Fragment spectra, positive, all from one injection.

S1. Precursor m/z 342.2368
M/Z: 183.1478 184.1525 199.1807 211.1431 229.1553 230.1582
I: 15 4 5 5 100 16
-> diprotin A, CCC(C)C(N)C(=O)N1CCCC1C(=O)NC(C(=O)O)C(C)CC or a close isomer (C17H31N3O4, [M+H]+). Eluted at 3.0 min.
Ranked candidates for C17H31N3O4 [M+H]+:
diprotin A, CCC(C)C(N)C(=O)N1CCCC1C(=O)NC(C(=O)O)C(C)CC (0.39)
Ile-Pro-Leu, CCC(C)C(N)C(=O)N1CCCC1C(=O)NC(CC(C)C)C(=O)O (0.06)
Leu-Pro-Ile, CCC(C)C(NC(=O)C1CCCN1C(=O)C(N)CC(C)C)C(=O)O (0.05)
other (0.50)
Peak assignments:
183.1478: C10H19N2O+
199.1807: C11H23N2O+
211.1431: C11H19N2O2+
229.1553: C11H21N2O3+

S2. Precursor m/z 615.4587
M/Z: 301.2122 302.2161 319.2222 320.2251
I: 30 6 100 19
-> The ion is C36H64NaO6+. Class: Fatty Acyls. Eluted at 6.1 min.
Peak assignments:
301.2122: C18H30NaO2+
319.2222: C18H32NaO3+

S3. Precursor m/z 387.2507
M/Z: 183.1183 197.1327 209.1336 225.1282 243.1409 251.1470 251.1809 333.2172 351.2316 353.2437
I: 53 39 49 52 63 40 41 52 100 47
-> Best ion formula, uncertain: C24H35O4+. Another ion of the same compound would help confirm this. Eluted at 4.2 min.
Peak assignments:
183.1183: C14H15+
197.1327: C15H17+
209.1336: C16H17+
225.1282: C16H17O+
243.1409: C16H19O2+
251.1809: C19H23+
351.2316: C24H31O2+

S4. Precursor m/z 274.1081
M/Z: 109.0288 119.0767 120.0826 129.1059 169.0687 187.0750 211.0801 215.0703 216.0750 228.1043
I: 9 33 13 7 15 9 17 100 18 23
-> C15H16NO4+; most likely C15H15NO4 as [M+H]+. No structure assigned. Eluted at 2.8 min.
Peak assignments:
109.0288: C6H5O2+
187.0750: C12H11O2+
215.0703: C13H11O3+
228.1043: C14H14NO2+

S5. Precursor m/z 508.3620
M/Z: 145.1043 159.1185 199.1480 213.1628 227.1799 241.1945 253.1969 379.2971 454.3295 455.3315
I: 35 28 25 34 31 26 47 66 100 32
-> Level 3: related to the [M+H]+ ion of Anhydroscymnol, CC(CCC1OCC1CO)C1CCC2C3C(O)CC4CC(O)CCC4(C)C3CC(O)C12C, with +C2H3NO (+57.0215 Da). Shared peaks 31, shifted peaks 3. Formula C29H49NO6, [M+H]+. The scaffold is a hypothesis. Eluted at 5.3 min.
Peak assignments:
159.1185: C12H15+
199.1480: C15H19+
213.1628: C16H21+
227.1799: C17H23+
253.1969: C19H25+
379.2971: C27H39O+
454.3295: C29H44NO3+

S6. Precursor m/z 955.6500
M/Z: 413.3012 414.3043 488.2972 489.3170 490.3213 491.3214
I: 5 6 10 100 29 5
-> The ion is C54H92NaO12+. Class: Steroids and steroid derivatives. Eluted at 5.2 min.
Peak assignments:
413.3012: C25H42NaO3+

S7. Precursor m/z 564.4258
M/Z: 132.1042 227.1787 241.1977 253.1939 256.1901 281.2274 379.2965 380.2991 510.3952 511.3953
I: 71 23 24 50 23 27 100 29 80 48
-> C33H58NO6+; most likely C33H57NO6 as [M+H]+. No structure assigned. Eluted at 5.8 min.
Peak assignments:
132.1042: C6H14NO2+
227.1787: C17H23+
241.1977: C18H25+
253.1939: C19H25+
256.1901: C14H26NO3+
281.2274: C21H29+
510.3952: C33H52NO3+
511.3953: C30H55O6+

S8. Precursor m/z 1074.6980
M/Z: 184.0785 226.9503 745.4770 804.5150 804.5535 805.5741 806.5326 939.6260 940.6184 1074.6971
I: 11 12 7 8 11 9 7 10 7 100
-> The ion is C54H101NNaO18+. Class: Sphingolipids. Another ion of the same compound would help confirm this. Eluted at 8.7 min.

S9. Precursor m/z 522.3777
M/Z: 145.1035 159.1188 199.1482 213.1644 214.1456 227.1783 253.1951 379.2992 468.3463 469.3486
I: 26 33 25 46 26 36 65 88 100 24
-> C30H52NO6+; most likely C30H51NO6 as [M+H]+. No structure assigned. Class: Steroids and steroid derivatives. Eluted at 5.4 min.
Peak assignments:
145.1035: C11H13+
159.1188: C12H15+
199.1482: C15H19+
213.1644: C16H21+
214.1456: C11H20NO3+
227.1783: C17H23+
253.1951: C19H25+
379.2992: C27H39O+
468.3463: C30H46NO3+

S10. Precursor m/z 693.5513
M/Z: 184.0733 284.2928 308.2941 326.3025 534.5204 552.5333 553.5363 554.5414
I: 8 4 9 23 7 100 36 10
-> The ion is C37H78N2O7P+. Class: Organic phosphoric acids and derivatives. Eluted at 8.2 min.
Peak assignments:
184.0733: C5H15NO4P+
284.2928: C18H38NO+
308.2941: C20H38NO+
552.5333: C35H70NO3+

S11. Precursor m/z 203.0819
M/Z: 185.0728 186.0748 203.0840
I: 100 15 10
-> C11H10N2O2, seen as [M+H]+. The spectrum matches Vasicinone, O=c1c2ccccc2nc2n1CCC2O (MSI level 2). Belongs to Organoheterocyclic compounds > Diazanaphthalenes. Eluted at 2.1 min.
Peak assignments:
185.0728: C11H9N2O+
203.0840: precursor

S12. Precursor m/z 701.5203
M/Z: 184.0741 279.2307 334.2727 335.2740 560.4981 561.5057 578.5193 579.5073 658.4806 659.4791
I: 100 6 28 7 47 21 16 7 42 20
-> The ion is C36H75N2NaO7P+. Class: Organic phosphoric acids and derivatives. Another ion of the same compound would help confirm this. Eluted at 7.9 min.
Peak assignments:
658.4806: C34H70NNaO7P+
659.4791: C33H69N2NaO7P+

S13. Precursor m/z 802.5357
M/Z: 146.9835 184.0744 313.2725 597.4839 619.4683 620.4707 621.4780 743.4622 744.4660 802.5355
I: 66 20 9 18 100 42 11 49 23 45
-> [M+Na]+ of PC 36:5, C44H78NO8P. Eluted at 7.5 min.
Peak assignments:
313.2725: C19H37O3+
743.4622: C41H69NaO8P+
802.5355: precursor

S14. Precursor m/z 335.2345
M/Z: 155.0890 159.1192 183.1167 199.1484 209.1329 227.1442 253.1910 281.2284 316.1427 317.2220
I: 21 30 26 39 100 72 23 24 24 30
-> The ion is C24H31O+. May be an in-source fragment. Eluted at 4.9 min.
Peak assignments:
159.1192: C12H15+
183.1167: C14H15+
199.1484: C15H19+
209.1329: C16H17+
227.1442: C16H19O+
281.2284: C21H29+

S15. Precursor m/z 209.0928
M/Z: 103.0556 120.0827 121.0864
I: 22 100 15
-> C10H13N2O3+; most likely C10H12N2O3 as [M+H]+. No structure assigned. Class: Carboxylic acids and derivatives. Eluted at 2.4 min.
Ranked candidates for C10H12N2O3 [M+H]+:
N-carbamoylphenylalanine, NC(=O)NC(Cc1ccccc1)C(=O)O (0.46)
other (0.54)
Peak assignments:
103.0556: C8H7+
120.0827: C8H10N+

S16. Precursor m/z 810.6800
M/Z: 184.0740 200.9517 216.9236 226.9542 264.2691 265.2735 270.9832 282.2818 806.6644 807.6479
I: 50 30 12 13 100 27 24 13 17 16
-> Fragments are those of a hexosylceramide. Mass fits HexCer 18:1;O2/24:1, C48H91NO8, as [M+H]+. Eluted at 10.2 min.
Peak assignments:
264.2691: C18H34N+
282.2818: C18H36NO+

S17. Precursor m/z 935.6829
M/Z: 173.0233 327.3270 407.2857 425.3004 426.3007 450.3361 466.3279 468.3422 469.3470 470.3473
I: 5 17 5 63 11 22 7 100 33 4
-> The ion is C46H101N2O12P2+. Class: Glycerophospholipids. Eluted at 6.5 min.
Peak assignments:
327.3270: C21H43O2+

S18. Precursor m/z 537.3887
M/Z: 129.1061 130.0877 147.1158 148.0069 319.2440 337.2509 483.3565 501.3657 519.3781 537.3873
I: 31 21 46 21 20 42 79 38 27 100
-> C30H53N2O6+; most likely C30H52N2O6 as [M+H]+. No structure assigned. Class: Steroids and steroid derivatives. Eluted at 4.1 min.
Ranked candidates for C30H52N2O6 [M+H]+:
Lys-CA, CC(CCC(=O)NC(CCCCN)C(=O)O)C1CCC2C3C(O)CC4CC(O)CCC4(C)C3CC(O)C12C (0.15)
other (0.85)
Peak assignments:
130.0877: C6H12NO2+
147.1158: C11H15+
337.2509: C19H33N2O3+
483.3565: C30H47N2O3+
501.3657: C30H49N2O4+
519.3781: C30H51N2O5+
537.3873: precursor

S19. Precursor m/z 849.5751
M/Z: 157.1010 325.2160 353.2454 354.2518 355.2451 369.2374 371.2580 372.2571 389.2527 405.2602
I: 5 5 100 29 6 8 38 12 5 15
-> Best ion formula, uncertain: C48H81O12+. Eluted at 4.1 min.
Peak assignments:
157.1010: C12H13+
325.2160: C22H29O2+
353.2454: C24H33O2+
371.2580: C24H35O3+

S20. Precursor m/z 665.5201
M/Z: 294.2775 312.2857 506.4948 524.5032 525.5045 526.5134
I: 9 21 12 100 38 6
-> C35H74N2O7P+; most likely C35H73N2O7P as [M+H]+. No structure assigned. Class: Organic phosphoric acids and derivatives. Eluted at 7.7 min.
Peak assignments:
294.2775: C19H36NO+
506.4948: C33H64NO2+
524.5032: C33H66NO3+

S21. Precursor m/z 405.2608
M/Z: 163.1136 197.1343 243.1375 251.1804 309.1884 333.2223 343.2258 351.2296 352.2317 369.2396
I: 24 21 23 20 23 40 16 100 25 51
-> C24H37O5+; most likely C24H36O5 as [M+H]+. No structure assigned. Class: Steroids and steroid derivatives. Eluted at 3.8 min.
Peak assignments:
163.1136: C11H15O+
197.1343: C15H17+
243.1375: C16H19O2+
309.1884: C21H25O2+
333.2223: C24H29O+
343.2258: C22H31O3+
351.2296: C24H31O2+
369.2396: C24H33O3+

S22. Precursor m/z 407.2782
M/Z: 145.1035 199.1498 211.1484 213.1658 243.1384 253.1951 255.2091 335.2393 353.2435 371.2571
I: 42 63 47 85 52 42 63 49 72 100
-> The ion is C24H39O5+. Eluted at 4.3 min.
Ranked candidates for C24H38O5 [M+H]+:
3-alpha-7-beta-12-keto, CC(CCC(=O)O)C1CCC2C3C(O)CC4CC(O)CCC4(C)C3CC(=O)C12C (0.21)
7-Ketodeoxycholic acid, CC(CCC(=O)O)C1CCC2C3C(=O)CC4CC(O)CCC4(C)C3CC(O)C12C (0.08)
other (0.71)
Peak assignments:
145.1035: C11H13+
199.1498: C15H19+
211.1484: C16H19+
213.1658: C16H21+
255.2091: C19H27+
335.2393: C24H31O+
371.2571: C24H35O3+

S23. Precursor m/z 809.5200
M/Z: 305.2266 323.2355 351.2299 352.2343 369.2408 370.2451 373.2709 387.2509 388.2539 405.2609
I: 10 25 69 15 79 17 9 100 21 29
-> The ion is C48H73O10+. Eluted at 4.5 min.
Peak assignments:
305.2266: C23H29+
323.2355: C23H31O+
351.2299: C24H31O2+
369.2408: C24H33O3+
373.2709: C24H37O3+
387.2509: C24H35O4+

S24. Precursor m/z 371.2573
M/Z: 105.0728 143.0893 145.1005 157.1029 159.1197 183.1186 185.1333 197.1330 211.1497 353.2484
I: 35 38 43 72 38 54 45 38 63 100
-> The ion is C24H35O3+. Class: Steroids and steroid derivatives. Co-elutes with S19, which gives this ion as a fragment: possibly formed in the source. Eluted at 4.1 min.
Peak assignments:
145.1005: C11H13+
157.1029: C12H13+
183.1186: C14H15+
185.1333: C14H17+
197.1330: C15H17+
211.1497: C16H19+
353.2484: C24H33O2+

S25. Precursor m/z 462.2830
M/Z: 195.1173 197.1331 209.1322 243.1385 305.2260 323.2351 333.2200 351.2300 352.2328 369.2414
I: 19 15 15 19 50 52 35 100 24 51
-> The ion is C26H40NO6+. Class: Steroids and steroid derivatives. Eluted at 4.0 min.
Peak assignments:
195.1173: C15H15+
197.1331: C15H17+
209.1322: C16H17+
243.1385: C16H19O2+
305.2260: C23H29+
323.2351: C23H31O+
333.2200: C24H29O+
351.2300: C24H31O2+
369.2414: C24H33O3+

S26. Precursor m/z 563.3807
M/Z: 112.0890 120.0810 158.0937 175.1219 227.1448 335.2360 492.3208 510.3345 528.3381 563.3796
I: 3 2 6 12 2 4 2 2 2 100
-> C30H51N4O6+; most likely C30H50N4O6 as [M+H]+. No structure assigned. Eluted at 3.9 min.
Ranked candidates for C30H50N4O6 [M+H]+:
CC(CCC(=O)NC(CCCNC(=N)N)C(=O)O)C1CCC2C3C(O)CC4CC(=O)CCC4(C)C3CC(O)C12C (in silico) (0.12)
other (0.88)
Peak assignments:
120.0810: C8H10N+
158.0937: C6H12N3O2+
175.1219: C11H15N2+
227.1448: C16H19O+
335.2360: C19H31N2O3+
492.3208: C30H42N3O3+
510.3345: C30H44N3O4+
563.3796: precursor

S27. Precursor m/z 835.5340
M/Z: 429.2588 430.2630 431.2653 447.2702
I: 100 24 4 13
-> The ion is C48H76NaO10+. Class: Steroids and steroid derivatives. Eluted at 4.7 min.

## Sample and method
Source given for the study: animalia
Instrument: maXis
Preparation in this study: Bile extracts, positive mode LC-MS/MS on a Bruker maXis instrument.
Material: bile
Method: positive mode LC-MS/MS, maXis
Dataset: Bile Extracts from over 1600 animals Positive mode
Keywords: Bile Acids, Animals, Bile Salts
